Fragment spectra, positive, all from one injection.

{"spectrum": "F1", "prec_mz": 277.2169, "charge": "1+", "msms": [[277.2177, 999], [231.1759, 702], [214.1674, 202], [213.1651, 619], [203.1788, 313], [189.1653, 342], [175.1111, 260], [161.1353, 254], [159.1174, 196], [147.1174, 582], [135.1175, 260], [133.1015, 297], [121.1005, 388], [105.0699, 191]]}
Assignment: The ion is C18H29O2+. Class: Fatty Acyls. Confidence 0.97. tR 6.2 min.
Annotated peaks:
105.0699 C8H9+
121.1005 C9H13+
133.1015 C10H13+
135.1175 C10H15+
147.1174 C11H15+
159.1174 C12H15+
175.1111 C12H15O+
189.1653 C14H21+ (C4H8O2 lost)
203.1788 C15H23+ (C3H6O2 lost)
213.1651 C16H21+ (C2H8O2 lost)
231.1759 C16H23O+ (C2H6O lost)
277.2177 C18H29O2+ precursor

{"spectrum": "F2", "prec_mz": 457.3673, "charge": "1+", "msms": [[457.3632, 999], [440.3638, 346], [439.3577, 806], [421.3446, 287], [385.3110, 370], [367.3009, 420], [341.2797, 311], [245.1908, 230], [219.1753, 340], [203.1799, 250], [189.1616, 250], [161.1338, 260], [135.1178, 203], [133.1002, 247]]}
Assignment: The ion is C30H49O3+. Confidence 0.98. tR 8.1 min.
Annotated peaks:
133.1002 C10H13+
135.1178 C10H15+
161.1338 C12H17+
189.1616 C14H21+
203.1799 C15H23+
219.1753 C15H23O+
245.1908 C17H25O+
341.2797 C24H37O+
367.3009 C26H39O+ (C4H10O2 lost)
385.3110 C26H41O2+ (C4H8O lost)
421.3446 C30H45O+ (2 H2O lost)
439.3577 C30H47O2+ (H2O lost)
457.3632 C30H49O3+ precursor
Ranked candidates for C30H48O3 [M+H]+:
CC(CC(O)C1OC1(C)C)C1=C2CCC3C4(C)CCC(=O)C(C)(C)C4CCC3(C)C2(C)CC1, p=0.30
niloticin, CC(CC(O)C1OC1(C)C)C1CCC2(C)C3=CCC4C(C)(C)C(=O)CCC4(C)C3CCC12C, p=0.17
none of these, p=0.53

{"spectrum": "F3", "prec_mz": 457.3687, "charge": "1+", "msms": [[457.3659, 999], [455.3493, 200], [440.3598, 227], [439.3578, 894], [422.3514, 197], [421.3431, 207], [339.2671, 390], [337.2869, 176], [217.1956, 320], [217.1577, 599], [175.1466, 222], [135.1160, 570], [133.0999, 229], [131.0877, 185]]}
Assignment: The ion is C30H49O3+. Confidence 0.96. tR 8.7 min.
Annotated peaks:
133.0999 C10H13+
135.1160 C10H15+
175.1466 C13H19+
217.1577 C15H21O+
217.1956 C16H25+
337.2869 C25H37+
339.2671 C24H35O+
421.3431 C30H45O+ (2 H2O lost)
439.3578 C30H47O2+ (H2O lost)
457.3659 C30H49O3+ precursor

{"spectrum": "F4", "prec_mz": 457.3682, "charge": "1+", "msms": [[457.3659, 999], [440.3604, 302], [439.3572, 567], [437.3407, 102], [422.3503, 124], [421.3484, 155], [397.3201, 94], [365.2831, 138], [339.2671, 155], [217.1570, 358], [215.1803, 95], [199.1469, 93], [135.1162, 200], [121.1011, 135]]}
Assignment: The ion is C30H49O3+. Confidence 0.95. tR 8.7 min.
Annotated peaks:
121.1011 C9H13+
135.1162 C10H15+
199.1469 C15H19+
215.1803 C16H23+
217.1570 C15H21O+
339.2671 C24H35O+
421.3484 C30H45O+ (2 H2O lost)
439.3572 C30H47O2+ (H2O lost)
457.3659 C30H49O3+ precursor

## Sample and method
Organism: Cyanobacteria
Mass spectrometer: maXis
Preparation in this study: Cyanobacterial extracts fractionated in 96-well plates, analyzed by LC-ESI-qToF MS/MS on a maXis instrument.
Sample: method: LC-ESI-qToF MS/MS, maXis
Title: Cyanobacteria
MassIVE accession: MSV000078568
